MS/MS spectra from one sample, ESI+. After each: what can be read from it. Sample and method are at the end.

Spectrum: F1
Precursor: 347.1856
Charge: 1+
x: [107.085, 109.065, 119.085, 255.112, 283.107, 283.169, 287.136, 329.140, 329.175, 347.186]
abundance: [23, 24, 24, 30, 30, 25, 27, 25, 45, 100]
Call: The ion is C20H27O5+. Estimated probability 0.97. Observed at 391 s.
Peak assignments: m/z 347.186 precursor; m/z 329.175 C20H25O4+ loss of H2O; m/z 283.169 C19H23O2+ loss of CH2O2 + H2O; m/z 119.085 C9H11+; m/z 109.065 C7H9O+; m/z 107.085 C8H11+

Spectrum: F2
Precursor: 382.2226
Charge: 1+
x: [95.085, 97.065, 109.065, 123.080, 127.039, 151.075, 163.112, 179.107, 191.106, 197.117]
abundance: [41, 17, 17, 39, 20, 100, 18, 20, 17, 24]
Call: The ion is C20H32NO6+. Estimated probability 1.00. Observed at 392 s.
Peak assignments: m/z 197.117 C11H17O3+; m/z 191.106 C12H15O2+; m/z 179.107 C11H15O2+; m/z 163.112 C11H15O+; m/z 151.075 C9H11O2+; m/z 127.039 C6H7O3+; m/z 123.080 C8H11O+; m/z 109.065 C7H9O+; m/z 97.065 C6H9O+; m/z 95.085 C7H11+

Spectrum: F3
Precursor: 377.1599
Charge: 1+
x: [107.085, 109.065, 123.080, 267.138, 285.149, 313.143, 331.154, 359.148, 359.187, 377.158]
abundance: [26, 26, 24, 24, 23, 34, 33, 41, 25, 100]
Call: The ion is C20H25O7+. Estimated probability 1.00. Observed at 393 s.
Peak assignments: m/z 377.158 precursor; m/z 359.148 C20H23O6+ loss of H2O; m/z 331.154 C19H23O5+ loss of CH2O2; m/z 313.143 C19H21O4+ loss of CH2O2 + H2O; m/z 285.149 C18H21O3+ loss of C2H4O4; m/z 267.138 C18H19O2+; m/z 123.080 C8H11O+; m/z 109.065 C7H9O+; m/z 107.085 C8H11+

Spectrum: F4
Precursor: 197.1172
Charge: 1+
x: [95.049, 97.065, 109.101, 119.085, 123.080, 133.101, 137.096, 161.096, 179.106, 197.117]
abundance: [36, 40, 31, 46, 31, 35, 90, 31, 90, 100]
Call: The ion is C11H17O3+. Estimated probability 1.00. May be an in-source fragment of F2. Observed at 393 s.
Peak assignments: m/z 197.117 precursor; m/z 179.106 C11H15O2+ loss of H2O; m/z 161.096 C11H13O+ loss of 2 H2O; m/z 137.096 C9H13O+ loss of C2H4O2; m/z 133.101 C10H13+ loss of CH2O2 + H2O; m/z 123.080 C8H11O+ loss of C3H6O2; m/z 119.085 C9H11+ loss of C2H6O3; m/z 109.101 C8H13+ loss of C3H4O3; m/z 97.065 C6H9O+; m/z 95.049 C6H7O+

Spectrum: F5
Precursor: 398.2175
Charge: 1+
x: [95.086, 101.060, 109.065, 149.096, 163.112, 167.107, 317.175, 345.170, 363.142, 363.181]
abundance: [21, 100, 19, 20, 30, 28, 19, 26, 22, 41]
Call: Ion C20H32NO7+, likely [M+NH4]+ of C20H28O7; structure open. Estimated probability 0.94. Observed at 393 s.
Peak assignments: m/z 363.181 C20H27O6+ loss of H2O + NH3; m/z 345.170 C20H25O5+ loss of 2 H2O + NH3; m/z 317.175 C19H25O4+ loss of CH7NO3; m/z 167.107 C10H15O2+; m/z 163.112 C11H15O+; m/z 149.096 C10H13O+; m/z 109.065 C7H9O+; m/z 101.060 C5H9O2+; m/z 95.086 C7H11+
Possible structures for C20H28O7 [M+NH4]+ (probability): 10% Cinncassiol C1, CC(CO)C1=CC(=O)C2(C)CC3(O)OC4(C(=O)C13C)C(O)C(C)CCC24O; 90% something else

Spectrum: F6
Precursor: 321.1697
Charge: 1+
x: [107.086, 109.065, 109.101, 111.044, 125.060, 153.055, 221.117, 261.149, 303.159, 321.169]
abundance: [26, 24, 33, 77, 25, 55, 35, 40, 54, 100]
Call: Ion C18H25O5+, likely [M+H]+ of C18H24O5; structure open. Estimated probability 0.70. Observed at 394 s.
Peak assignments: m/z 321.169 precursor; m/z 303.159 C18H23O4+ loss of H2O; m/z 261.149 C16H21O3+ loss of C2H4O2; m/z 221.117 C13H17O3+; m/z 153.055 C8H9O3+; m/z 125.060 C7H9O2+; m/z 111.044 C6H7O2+; m/z 109.101 C8H13+; m/z 109.065 C7H9O+; m/z 107.086 C8H11+

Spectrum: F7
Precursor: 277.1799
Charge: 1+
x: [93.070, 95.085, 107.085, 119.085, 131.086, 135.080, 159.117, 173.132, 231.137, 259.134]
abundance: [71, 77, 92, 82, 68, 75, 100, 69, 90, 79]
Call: The ion is C17H25O3+. Estimated probability 1.00. Observed at 394 s.
Peak assignments: m/z 231.137 C15H19O2+ loss of C2H6O; m/z 173.132 C13H17+; m/z 159.117 C12H15+; m/z 135.080 C9H11O+; m/z 131.086 C10H11+; m/z 119.085 C9H11+; m/z 107.085 C8H11+; m/z 95.085 C7H11+; m/z 93.070 C7H9+

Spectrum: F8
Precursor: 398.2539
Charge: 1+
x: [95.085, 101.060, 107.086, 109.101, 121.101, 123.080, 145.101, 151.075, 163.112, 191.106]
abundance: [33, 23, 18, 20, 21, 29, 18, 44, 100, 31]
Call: Ion C21H36NO6+, likely [M+NH4]+ of C21H32O6; structure open. Estimated probability 0.92. Observed at 395 s.
Peak assignments: m/z 191.106 C12H15O2+; m/z 163.112 C11H15O+; m/z 151.075 C9H11O2+; m/z 145.101 C11H13+; m/z 123.080 C8H11O+; m/z 109.101 C8H13+; m/z 107.086 C8H11+; m/z 101.060 C5H9O2+; m/z 95.085 C7H11+

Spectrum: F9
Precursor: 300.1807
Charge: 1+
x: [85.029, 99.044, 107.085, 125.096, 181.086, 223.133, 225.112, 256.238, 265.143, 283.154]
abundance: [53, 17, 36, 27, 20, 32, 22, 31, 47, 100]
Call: Ion C15H26NO5+, likely [M+NH4]+ of C15H22O5; structure open. Estimated probability 0.99. Observed at 396 s.
Peak assignments: m/z 283.154 C15H23O5+ loss of NH3; m/z 265.143 C15H21O4+ loss of H2O + NH3; m/z 225.112 C12H17O4+ loss of C3H9NO; m/z 223.133 C13H19O3+ loss of C2H7NO2; m/z 181.086 C10H13O3+; m/z 125.096 C8H13O+; m/z 107.085 C8H11+; m/z 99.044 C5H7O2+; m/z 85.029 C4H5O2+

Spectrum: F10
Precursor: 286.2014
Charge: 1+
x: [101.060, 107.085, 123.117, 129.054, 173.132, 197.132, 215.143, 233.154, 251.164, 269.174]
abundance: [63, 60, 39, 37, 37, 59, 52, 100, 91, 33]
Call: The ion is C15H28NO4+. Estimated probability 1.00. Observed at 397 s.
Peak assignments: m/z 269.174 C15H25O4+ loss of NH3; m/z 251.164 C15H23O3+ loss of H2O + NH3; m/z 233.154 C15H21O2+ loss of 2 H2O + NH3; m/z 215.143 C15H19O+ loss of H9NO3; m/z 197.132 C15H17+ loss of H11NO4; m/z 173.132 C13H17+; m/z 129.054 C6H9O3+; m/z 123.117 C9H15+; m/z 107.085 C8H11+; m/z 101.060 C5H9O2+

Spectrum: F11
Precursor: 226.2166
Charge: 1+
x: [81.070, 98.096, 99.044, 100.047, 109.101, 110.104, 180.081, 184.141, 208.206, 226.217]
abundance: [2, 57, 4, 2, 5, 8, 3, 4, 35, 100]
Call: Ion C14H28NO+, likely [M+H]+ of C14H27NO; structure open. Estimated probability 0.93. Observed at 397 s.
Peak assignments: m/z 226.217 precursor; m/z 208.206 C14H26N+ loss of H2O; m/z 109.101 C8H13+; m/z 98.096 C6H12N+
Possible structures for C14H27NO [M+H]+ (probability): 20% 1-(azepan-2-yl)octan-1-one, CCCCCCCC(=O)C1CCCCCN1; 20% Koreenceine C, CCCCCCCC(O)CC1=NCCCC1; 4% 2-(6-methylpiperidin-2-yl)cyclooctan-1-ol, CC1CCCC(C2CCCCCCC2O)N1; 56% something else

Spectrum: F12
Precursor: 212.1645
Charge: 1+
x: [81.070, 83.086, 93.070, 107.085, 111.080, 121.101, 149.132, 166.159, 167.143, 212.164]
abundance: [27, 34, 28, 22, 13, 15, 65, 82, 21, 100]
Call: The ion is C12H22NO2+. Estimated probability 1.00. Observed at 398 s.
Peak assignments: m/z 212.164 precursor; m/z 167.143 C11H19O+ loss of CH3NO; m/z 166.159 C11H20N+ loss of CH2O2; m/z 149.132 C11H17+ loss of CH5NO2; m/z 111.080 C7H11O+; m/z 107.085 C8H11+; m/z 93.070 C7H9+; m/z 83.086 C6H11+; m/z 81.070 C6H9+

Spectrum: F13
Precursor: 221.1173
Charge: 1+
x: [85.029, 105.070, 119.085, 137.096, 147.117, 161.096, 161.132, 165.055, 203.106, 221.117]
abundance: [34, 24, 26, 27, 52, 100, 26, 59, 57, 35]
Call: The ion is C13H17O3+. Estimated probability 1.00. Observed at 399 s.
Peak assignments: m/z 221.117 precursor; m/z 203.106 C13H15O2+ loss of H2O; m/z 165.055 C9H9O3+ loss of C4H8; m/z 161.096 C11H13O+ loss of C2H4O2; m/z 147.117 C11H15+ loss of C2H2O3; m/z 137.096 C9H13O+ loss of C4H4O2; m/z 119.085 C9H11+; m/z 105.070 C8H9+; m/z 85.029 C4H5O2+
Possible structures for C13H16O3 [M+H]+ (probability): 18% CC(=O)C=CC12OC1(C)C=CC(=O)C2(C)C; 82% something else

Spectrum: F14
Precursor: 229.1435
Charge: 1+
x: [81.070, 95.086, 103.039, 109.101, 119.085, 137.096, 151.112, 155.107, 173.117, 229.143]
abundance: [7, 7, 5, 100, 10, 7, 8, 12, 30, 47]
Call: Ion C12H21O4+, likely [M+H]+ of C12H20O4; structure open. Estimated probability 0.91. Observed at 399 s.
Peak assignments: m/z 229.143 precursor; m/z 173.117 C9H17O3+ loss of C3H4O; m/z 155.107 C9H15O2+ loss of C3H6O2; m/z 151.112 C10H15O+ loss of C2H6O3; m/z 137.096 C9H13O+ loss of C3H8O3; m/z 119.085 C9H11+; m/z 109.101 C8H13+; m/z 103.039 C4H7O3+; m/z 95.086 C7H11+; m/z 81.070 C6H9+

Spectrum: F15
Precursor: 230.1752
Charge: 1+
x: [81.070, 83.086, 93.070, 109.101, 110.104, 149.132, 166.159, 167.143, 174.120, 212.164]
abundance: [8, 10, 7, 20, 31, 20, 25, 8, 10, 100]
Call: Ion C12H24NO3+, likely [M+H]+ of C12H23NO3; structure open. Class: Fatty Acyls. Estimated probability 0.95. Observed at 399 s.
Peak assignments: m/z 212.164 C12H22NO2+ loss of H2O; m/z 167.143 C11H19O+ loss of CH5NO2; m/z 166.159 C11H20N+ loss of CH2O2 + H2O; m/z 149.132 C11H17+ loss of CH7NO3; m/z 109.101 C8H13+; m/z 93.070 C7H9+; m/z 83.086 C6H11+; m/z 81.070 C6H9+
Possible structures for C12H23NO3 [M+H]+ (probability): 21% 12-amino-12-oxododecanoic acid, NC(=O)CCCCCCCCCCC(=O)O (in silico); 79% something else

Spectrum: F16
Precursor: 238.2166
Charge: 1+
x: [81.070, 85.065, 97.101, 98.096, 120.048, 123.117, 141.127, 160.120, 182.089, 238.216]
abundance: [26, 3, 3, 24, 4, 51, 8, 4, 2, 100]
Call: The ion is C15H28NO+. Estimated probability 0.99. Observed at 400 s.
Peak assignments: m/z 238.216 precursor; m/z 141.127 C9H17O+ loss of C6H11N; m/z 123.117 C9H15+; m/z 98.096 C6H12N+; m/z 97.101 C7H13+; m/z 85.065 C5H9O+; m/z 81.070 C6H9+

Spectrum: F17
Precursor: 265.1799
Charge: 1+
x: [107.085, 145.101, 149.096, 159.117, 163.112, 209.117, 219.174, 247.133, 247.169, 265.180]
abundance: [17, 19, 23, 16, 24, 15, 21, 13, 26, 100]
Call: The ion is C16H25O3+. Estimated probability 1.00. Observed at 401 s.
Peak assignments: m/z 265.180 precursor; m/z 247.169 C16H23O2+ loss of H2O; m/z 219.174 C15H23O+ loss of CH2O2; m/z 209.117 C12H17O3+ loss of C4H8; m/z 163.112 C11H15O+; m/z 159.117 C12H15+; m/z 149.096 C10H13O+; m/z 145.101 C11H13+; m/z 107.085 C8H11+

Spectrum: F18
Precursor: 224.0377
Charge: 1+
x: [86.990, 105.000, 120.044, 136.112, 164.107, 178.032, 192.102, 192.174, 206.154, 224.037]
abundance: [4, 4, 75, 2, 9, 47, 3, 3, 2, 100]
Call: [M+H]+ of C10H9NO3S: Dihydroaeruginoic acid, O=C(O)C1CSC(c2ccccc2O)=N1. Class: Carboxylic acids and derivatives. Estimated probability 0.91. Observed at 403 s.
Peak assignments: m/z 224.037 precursor; m/z 178.032 C9H8NOS+ loss of CH2O2; m/z 120.044 C7H6NO+; m/z 105.000 C3H5O2S+; m/z 86.990 C3H3OS+
Possible structures for C10H9NO3S [M+H]+ (probability): 91% Dihydroaeruginoic acid, O=C(O)C1CSC(c2ccccc2O)=N1; 9% something else

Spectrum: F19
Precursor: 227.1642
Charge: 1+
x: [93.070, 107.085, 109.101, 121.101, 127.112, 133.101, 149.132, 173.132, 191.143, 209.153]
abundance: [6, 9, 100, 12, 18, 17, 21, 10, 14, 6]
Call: Ion C13H23O3+, likely [M+H]+ of C13H22O3; structure open. Estimated probability 0.92. Observed at 403 s.
Peak assignments: m/z 209.153 C13H21O2+ loss of H2O; m/z 191.143 C13H19O+ loss of 2 H2O; m/z 173.132 C13H17+ loss of 3 H2O; m/z 149.132 C11H17+ loss of C2H6O3; m/z 133.101 C10H13+ loss of C3H10O3; m/z 127.112 C8H15O+; m/z 109.101 C8H13+; m/z 107.085 C8H11+; m/z 93.070 C7H9+

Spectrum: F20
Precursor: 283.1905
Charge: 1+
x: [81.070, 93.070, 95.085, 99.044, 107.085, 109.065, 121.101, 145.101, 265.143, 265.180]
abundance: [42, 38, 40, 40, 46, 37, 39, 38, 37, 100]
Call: The ion is C16H27O4+. Estimated probability 0.98. Observed at 403 s.
Peak assignments: m/z 265.180 C16H25O3+ loss of H2O; m/z 145.101 C11H13+; m/z 109.065 C7H9O+; m/z 107.085 C8H11+; m/z 99.044 C5H7O2+; m/z 95.085 C7H11+; m/z 93.070 C7H9+; m/z 81.070 C6H9+

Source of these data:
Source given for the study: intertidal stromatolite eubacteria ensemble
Instrument: Q Exactive
Preparation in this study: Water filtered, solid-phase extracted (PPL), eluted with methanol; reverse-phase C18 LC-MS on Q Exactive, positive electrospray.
Extract: methanol (100%)
Site: S10
Method: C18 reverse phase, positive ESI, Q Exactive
Setting: stromatolite barrage pool
Material: pool water (dissolved organic matter)
Project: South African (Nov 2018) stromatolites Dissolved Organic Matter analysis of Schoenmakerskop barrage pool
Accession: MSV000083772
